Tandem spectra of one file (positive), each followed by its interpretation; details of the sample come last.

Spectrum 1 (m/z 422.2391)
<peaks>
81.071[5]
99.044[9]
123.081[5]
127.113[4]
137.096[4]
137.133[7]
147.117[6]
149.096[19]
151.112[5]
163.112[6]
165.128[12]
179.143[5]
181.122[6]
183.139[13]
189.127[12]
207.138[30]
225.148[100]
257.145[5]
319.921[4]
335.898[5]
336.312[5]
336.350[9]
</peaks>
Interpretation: C19H36NO9+; most likely C19H32O9 as [M+NH4]+. No structure assigned. Confidence 0.94. Eluted at 217 s.
Assigned peaks: 81.071 C6H9+ | 99.044 C5H7O2+ | 123.081 C8H11O+ | 137.096 C9H13O+ | 137.133 C10H17+ | 147.117 C11H15+ | 149.096 C10H13O+ | 151.112 C10H15O+ | 163.112 C11H15O+ | 165.128 C11H17O+ | 179.143 C12H19O+ | 181.122 C11H17O2+ | 183.139 C11H19O2+ | 189.127 C13H17O+ | 207.138 C13H19O2+ | 225.148 C13H21O3+

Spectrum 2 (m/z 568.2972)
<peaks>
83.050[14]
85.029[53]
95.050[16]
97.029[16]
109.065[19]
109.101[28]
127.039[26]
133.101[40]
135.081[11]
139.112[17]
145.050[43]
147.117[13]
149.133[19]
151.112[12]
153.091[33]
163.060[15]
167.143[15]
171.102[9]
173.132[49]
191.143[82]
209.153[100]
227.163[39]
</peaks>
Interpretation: C25H46NO13+; most likely C25H42O13 as [M+NH4]+. No structure assigned. Confidence 0.97. Eluted at 218 s.
Assigned peaks: 83.050 C5H7O+ | 85.029 C4H5O2+ | 95.050 C6H7O+ | 97.029 C5H5O2+ | 109.065 C7H9O+ | 109.101 C8H13+ | 127.039 C6H7O3+ | 133.101 C10H13+ | 135.081 C9H11O+ | 139.112 C9H15O+ | 145.050 C6H9O4+ | 147.117 C11H15+ | 149.133 C11H17+ | 151.112 C10H15O+ | 153.091 C9H13O2+ | 163.060 C6H11O5+ | 167.143 C11H19O+ | 171.102 C9H15O3+ | 173.132 C13H17+ | 191.143 C13H19O+ | 209.153 C13H21O2+ | 227.163 C13H23O3+

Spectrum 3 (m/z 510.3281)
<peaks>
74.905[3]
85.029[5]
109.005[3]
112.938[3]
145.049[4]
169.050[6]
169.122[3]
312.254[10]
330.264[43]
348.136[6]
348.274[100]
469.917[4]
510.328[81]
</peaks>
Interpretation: C24H48NO10+; most likely C24H47NO10 as [M+H]+. No structure assigned. Class: Fatty Acyls. Confidence 0.96. Eluted at 220 s.
Assigned peaks: 85.029 C4H5O2+ | 145.049 C6H9O4+ | 169.050 C8H9O4+ | 312.254 C18H34NO3+ | 330.264 C18H36NO4+ | 348.274 C18H38NO5+ | 510.328 precursor

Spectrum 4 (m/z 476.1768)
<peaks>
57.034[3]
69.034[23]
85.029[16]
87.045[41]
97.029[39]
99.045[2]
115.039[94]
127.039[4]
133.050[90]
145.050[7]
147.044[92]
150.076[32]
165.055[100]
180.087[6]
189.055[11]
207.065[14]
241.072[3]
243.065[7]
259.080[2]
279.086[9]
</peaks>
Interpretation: Ion formula C20H30NO12+; adduct and structure open. Confidence 1.00. Eluted at 222 s.
Assigned peaks: 69.034 C4H5O+ | 85.029 C4H5O2+ | 87.045 C4H7O2+ | 97.029 C5H5O2+ | 115.039 C5H7O3+ | 133.050 C5H9O4+ | 145.050 C6H9O4+ | 147.044 C9H7O2+ | 150.076 C5H12NO4+ | 165.055 C9H9O3+ | 180.087 C6H14NO5+ | 189.055 C11H9O3+ | 207.065 C11H11O4+ | 243.065 C14H11O4+ | 279.086 C14H15O6+

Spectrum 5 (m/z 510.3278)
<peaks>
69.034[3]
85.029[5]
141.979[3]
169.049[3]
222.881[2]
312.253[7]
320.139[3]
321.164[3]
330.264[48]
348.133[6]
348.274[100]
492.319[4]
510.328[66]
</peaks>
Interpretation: C24H48NO10+; most likely C24H47NO10 as [M+H]+. No structure assigned. Class: Fatty Acyls. Confidence 0.96. Eluted at 222 s.
Assigned peaks: 85.029 C4H5O2+ | 312.253 C18H34NO3+ | 330.264 C18H36NO4+ | 348.274 C18H38NO5+ | 510.328 precursor

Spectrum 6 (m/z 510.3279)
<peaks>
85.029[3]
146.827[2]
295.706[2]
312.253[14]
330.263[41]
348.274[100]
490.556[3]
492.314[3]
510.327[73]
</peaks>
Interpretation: C24H48NO10+; most likely C24H47NO10 as [M+H]+. No structure assigned. Class: Fatty Acyls. Confidence 0.98. Eluted at 225 s.
Assigned peaks: 312.253 C18H34NO3+ | 330.263 C18H36NO4+ | 348.274 C18H38NO5+ | 510.327 precursor

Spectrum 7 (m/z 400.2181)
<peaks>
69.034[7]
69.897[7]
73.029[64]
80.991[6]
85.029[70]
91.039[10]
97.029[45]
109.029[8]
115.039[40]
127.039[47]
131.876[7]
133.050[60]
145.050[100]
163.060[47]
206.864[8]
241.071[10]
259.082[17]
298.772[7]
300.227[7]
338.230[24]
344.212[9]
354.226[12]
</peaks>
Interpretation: C16H34NO10+; most likely C16H30O10 as [M+NH4]+. No structure assigned. Class: Fatty Acyls. Confidence 0.97. Eluted at 235 s.
Assigned peaks: 69.034 C4H5O+ | 73.029 C3H5O2+ | 85.029 C4H5O2+ | 91.039 C3H7O3+ | 97.029 C5H5O2+ | 109.029 C6H5O2+ | 115.039 C5H7O3+ | 127.039 C6H7O3+ | 133.050 C5H9O4+ | 145.050 C6H9O4+ | 163.060 C6H11O5+
Ranked candidates for C16H30O10 [M+NH4]+: CC(C)CCOC1OC(COC2OCC(O)C(O)C2O)C(O)C(O)C1O, p=10% | CCCCCOC1OC(COC2OCC(O)C(O)C2O)C(O)C(O)C1O (in silico), p=8% | none of these, p=82%

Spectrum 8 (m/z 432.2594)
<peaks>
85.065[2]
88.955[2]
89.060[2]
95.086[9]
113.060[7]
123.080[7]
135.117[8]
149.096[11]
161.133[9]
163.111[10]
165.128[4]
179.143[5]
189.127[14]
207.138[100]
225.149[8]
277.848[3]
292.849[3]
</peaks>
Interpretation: C21H38NO8+; most likely C21H34O8 as [M+NH4]+. No structure assigned. Confidence 0.95. Eluted at 236 s.
Assigned peaks: 95.086 C7H11+ | 113.060 C6H9O2+ | 123.080 C8H11O+ | 135.117 C10H15+ | 149.096 C10H13O+ | 161.133 C12H17+ | 163.111 C11H15O+ | 165.128 C11H17O+ | 179.143 C12H19O+ | 189.127 C13H17O+ | 207.138 C13H19O2+ | 225.149 C13H21O3+

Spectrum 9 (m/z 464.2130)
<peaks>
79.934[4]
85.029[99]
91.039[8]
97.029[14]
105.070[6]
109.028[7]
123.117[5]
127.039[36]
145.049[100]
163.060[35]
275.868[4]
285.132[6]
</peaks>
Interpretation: C20H34NO11+; most likely C20H30O11 as [M+NH4]+. No structure assigned. Class: Organooxygen compounds. Confidence 1.00. Eluted at 236 s.
Assigned peaks: 85.029 C4H5O2+ | 91.039 C3H7O3+ | 97.029 C5H5O2+ | 105.070 C8H9+ | 109.028 C6H5O2+ | 123.117 C9H15+ | 127.039 C6H7O3+ | 145.049 C6H9O4+ | 163.060 C6H11O5+
Ranked candidates for C20H30O11 [M+NH4]+: OCC1OC(OCC2OC(OCCc3ccccc3)C(O)C(O)C2O)C(O)C(O)C1O, p=13% | Phenethyl sophoroside, OCC1OC(OC2C(OCCc3ccccc3)OC(CO)C(O)C2O)C(O)C(O)C1O, p=7% | none of these, p=80%

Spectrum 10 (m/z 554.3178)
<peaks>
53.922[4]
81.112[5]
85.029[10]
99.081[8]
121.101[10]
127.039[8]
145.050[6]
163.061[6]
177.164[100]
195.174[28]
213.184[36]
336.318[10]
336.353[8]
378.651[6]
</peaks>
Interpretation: C25H48NO12+; most likely C25H44O12 as [M+NH4]+. No structure assigned. Confidence 0.98. Eluted at 237 s.
Assigned peaks: 85.029 C4H5O2+ | 99.081 C6H11O+ | 121.101 C9H13+ | 127.039 C6H7O3+ | 145.050 C6H9O4+ | 163.061 C6H11O5+ | 177.164 C13H21+ | 195.174 C13H23O+

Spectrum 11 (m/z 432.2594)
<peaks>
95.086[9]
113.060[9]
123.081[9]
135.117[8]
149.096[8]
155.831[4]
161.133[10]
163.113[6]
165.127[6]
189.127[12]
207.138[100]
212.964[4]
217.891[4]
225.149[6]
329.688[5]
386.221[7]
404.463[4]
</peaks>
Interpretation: C21H38NO8+; most likely C21H34O8 as [M+NH4]+. No structure assigned. Confidence 0.93. Eluted at 237 s.
Assigned peaks: 95.086 C7H11+ | 113.060 C6H9O2+ | 123.081 C8H11O+ | 135.117 C10H15+ | 149.096 C10H13O+ | 161.133 C12H17+ | 163.113 C11H15O+ | 165.127 C11H17O+ | 189.127 C13H17O+ | 207.138 C13H19O2+ | 225.149 C13H21O3+

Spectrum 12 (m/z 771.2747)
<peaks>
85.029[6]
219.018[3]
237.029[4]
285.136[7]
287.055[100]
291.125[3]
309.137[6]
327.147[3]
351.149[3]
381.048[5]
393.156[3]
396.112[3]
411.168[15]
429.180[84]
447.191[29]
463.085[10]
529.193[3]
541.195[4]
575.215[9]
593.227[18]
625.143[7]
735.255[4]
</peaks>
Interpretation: No annotation. Eluted at 244 s.

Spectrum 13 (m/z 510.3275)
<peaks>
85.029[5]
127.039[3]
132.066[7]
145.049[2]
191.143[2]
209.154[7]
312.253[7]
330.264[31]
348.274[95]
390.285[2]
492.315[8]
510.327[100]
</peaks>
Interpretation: Ion formula C24H48NO10+; adduct and structure open. Class: Fatty Acyls. Confidence 1.00. Eluted at 244 s.
Assigned peaks: 85.029 C4H5O2+ | 132.066 C5H10NO3+ | 209.154 C13H21O2+ | 312.253 C18H34NO3+ | 330.264 C18H36NO4+ | 348.274 C18H38NO5+ | 492.315 C24H46NO9+ | 510.327 precursor

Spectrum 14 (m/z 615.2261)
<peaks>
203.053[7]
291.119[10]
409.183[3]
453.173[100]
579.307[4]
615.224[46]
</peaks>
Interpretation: C26H40NaO15+; most likely C26H40O15 as [M+Na]+. No structure assigned. Confidence 0.99. Eluted at 249 s.
Assigned peaks: 203.053 C6H12NaO6+ | 453.173 C20H30NaO10+ | 615.224 precursor

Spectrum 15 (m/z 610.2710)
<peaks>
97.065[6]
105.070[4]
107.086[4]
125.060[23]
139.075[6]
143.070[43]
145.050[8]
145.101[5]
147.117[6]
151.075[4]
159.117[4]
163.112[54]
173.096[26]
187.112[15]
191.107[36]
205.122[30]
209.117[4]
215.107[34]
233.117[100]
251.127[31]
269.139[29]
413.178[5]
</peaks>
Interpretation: C26H44NO15+; most likely C26H40O15 as [M+NH4]+. No structure assigned. Confidence 0.98. Eluted at 250 s.
Assigned peaks: 97.065 C6H9O+ | 125.060 C7H9O2+ | 139.075 C8H11O2+ | 143.070 C7H11O3+ | 145.050 C6H9O4+ | 145.101 C11H13+ | 147.117 C11H15+ | 151.075 C9H11O2+ | 163.112 C11H15O+ | 173.096 C12H13O+ | 187.112 C13H15O+ | 191.107 C12H15O2+ | 205.122 C13H17O2+ | 209.117 C12H17O3+ | 215.107 C14H15O2+ | 233.117 C14H17O3+ | 251.127 C14H19O4+ | 269.139 C14H21O5+

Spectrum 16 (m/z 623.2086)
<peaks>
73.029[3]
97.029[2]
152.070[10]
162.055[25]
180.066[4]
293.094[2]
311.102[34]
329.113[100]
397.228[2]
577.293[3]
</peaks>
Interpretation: Ion formula C28H35N2O14+; adduct and structure open. Confidence 0.92. Eluted at 251 s.
Assigned peaks: 152.070 C8H10NO2+ | 162.055 C9H8NO2+ | 180.066 C9H10NO3+ | 311.102 C17H15N2O4+ | 329.113 C17H17N2O5+

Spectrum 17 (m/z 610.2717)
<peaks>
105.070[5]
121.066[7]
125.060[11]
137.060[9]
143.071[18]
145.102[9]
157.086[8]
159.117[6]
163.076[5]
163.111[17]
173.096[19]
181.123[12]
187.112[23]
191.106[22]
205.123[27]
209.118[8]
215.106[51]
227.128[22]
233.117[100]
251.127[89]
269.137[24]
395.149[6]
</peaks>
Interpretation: C26H44NO15+; most likely C26H40O15 as [M+NH4]+. No structure assigned. Confidence 0.96. Eluted at 252 s.
Assigned peaks: 105.070 C8H9+ | 121.066 C8H9O+ | 125.060 C7H9O2+ | 137.060 C8H9O2+ | 143.071 C7H11O3+ | 145.102 C11H13+ | 157.086 C8H13O3+ | 159.117 C12H15+ | 163.076 C10H11O2+ | 163.111 C11H15O+ | 173.096 C12H13O+ | 181.123 C11H17O2+ | 187.112 C13H15O+ | 205.123 C13H17O2+ | 209.118 C12H17O3+ | 215.106 C14H15O2+ | 227.128 C12H19O4+ | 233.117 C14H17O3+ | 251.127 C14H19O4+ | 269.137 C14H21O5+

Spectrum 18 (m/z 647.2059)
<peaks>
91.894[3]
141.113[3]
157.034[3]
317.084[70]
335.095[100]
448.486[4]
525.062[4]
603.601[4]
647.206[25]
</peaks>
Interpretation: Not annotated. Eluted at 252 s.

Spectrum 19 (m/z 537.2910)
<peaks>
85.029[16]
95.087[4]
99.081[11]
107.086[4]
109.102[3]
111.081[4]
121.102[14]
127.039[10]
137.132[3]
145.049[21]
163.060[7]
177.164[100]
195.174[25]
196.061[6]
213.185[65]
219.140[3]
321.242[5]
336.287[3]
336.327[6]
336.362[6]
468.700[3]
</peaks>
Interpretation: Ion formula C25H45O12+; adduct and structure open. Confidence 0.99. Eluted at 253 s.
Assigned peaks: 85.029 C4H5O2+ | 99.081 C6H11O+ | 121.102 C9H13+ | 127.039 C6H7O3+ | 145.049 C6H9O4+ | 163.060 C6H11O5+ | 177.164 C13H21+ | 195.174 C13H23O+ | 213.185 C13H25O2+ | 321.242 C20H33O3+

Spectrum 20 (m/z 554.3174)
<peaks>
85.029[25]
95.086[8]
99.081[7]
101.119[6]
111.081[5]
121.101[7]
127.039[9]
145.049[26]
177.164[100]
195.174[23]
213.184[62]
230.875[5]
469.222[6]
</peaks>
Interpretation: C25H48NO12+; most likely C25H44O12 as [M+NH4]+. No structure assigned. Confidence 0.98. Eluted at 253 s.
Assigned peaks: 85.029 C4H5O2+ | 95.086 C7H11+ | 99.081 C6H11O+ | 111.081 C7H11O+ | 121.101 C9H13+ | 127.039 C6H7O3+ | 145.049 C6H9O4+ | 177.164 C13H21+ | 195.174 C13H23O+ | 213.184 C13H25O2+

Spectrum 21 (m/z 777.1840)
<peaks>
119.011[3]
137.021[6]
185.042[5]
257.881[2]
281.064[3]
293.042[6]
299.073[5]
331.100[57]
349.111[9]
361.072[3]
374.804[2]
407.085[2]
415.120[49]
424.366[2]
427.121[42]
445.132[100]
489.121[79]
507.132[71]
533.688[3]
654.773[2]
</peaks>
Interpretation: C33H38NaO20+; most likely C33H38O20 as [M+Na]+. No structure assigned. Confidence 0.94. Eluted at 258 s.
Assigned peaks: 137.021 C5H6NaO3+ | 185.042 C6H10NaO5+ | 293.042 C15H10NaO5+ | 299.073 C11H16NaO8+ | 331.100 C12H20NaO9+ | 349.111 C12H22NaO10+ | 415.120 C16H24NaO11+ | 427.121 C17H24NaO11+ | 445.132 C17H26NaO12+ | 489.121 C18H26NaO14+

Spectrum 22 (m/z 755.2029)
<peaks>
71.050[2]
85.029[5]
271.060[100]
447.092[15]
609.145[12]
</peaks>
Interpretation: C33H39O20+; most likely C33H38O20 as [M+H]+. No structure assigned. Class: Flavonoids. Confidence 0.99. Eluted at 258 s.
Assigned peaks: 85.029 C4H5O2+ | 271.060 C15H11O5+ | 447.092 C21H19O11+ | 609.145 C27H29O16+

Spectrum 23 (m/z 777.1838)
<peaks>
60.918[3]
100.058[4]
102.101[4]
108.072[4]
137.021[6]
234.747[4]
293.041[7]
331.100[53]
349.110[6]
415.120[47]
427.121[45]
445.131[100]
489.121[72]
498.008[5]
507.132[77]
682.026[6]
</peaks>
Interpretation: C33H38NaO20+; most likely C33H38O20 as [M+Na]+. No structure assigned. Confidence 0.94. Eluted at 259 s.
Assigned peaks: 137.021 C5H6NaO3+ | 293.041 C15H10NaO5+ | 331.100 C12H20NaO9+ | 349.110 C12H22NaO10+ | 415.120 C16H24NaO11+ | 427.121 C17H24NaO11+ | 445.131 C17H26NaO12+ | 489.121 C18H26NaO14+

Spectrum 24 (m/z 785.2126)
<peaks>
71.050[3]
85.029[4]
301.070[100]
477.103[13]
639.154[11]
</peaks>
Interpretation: C34H41O21+; most likely C34H40O21 as [M+H]+. No structure assigned. Class: Flavonoids. Confidence 0.98. Eluted at 259 s.
Assigned peaks: 301.070 C16H13O6+ | 477.103 C22H21O12+ | 639.154 C28H31O17+

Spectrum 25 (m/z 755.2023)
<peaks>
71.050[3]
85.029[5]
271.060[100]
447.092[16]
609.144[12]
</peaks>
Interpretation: C33H39O20+; most likely C33H38O20 as [M+H]+. No structure assigned. Class: Flavonoids. Confidence 0.99. Eluted at 260 s.
Assigned peaks: 85.029 C4H5O2+ | 271.060 C15H11O5+ | 447.092 C21H19O11+ | 609.144 C27H29O16+

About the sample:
Organism: Drimia
Acquired on: Orbitrap Fusion
Setting: botanical garden, adult live plants
Material: leaf
Data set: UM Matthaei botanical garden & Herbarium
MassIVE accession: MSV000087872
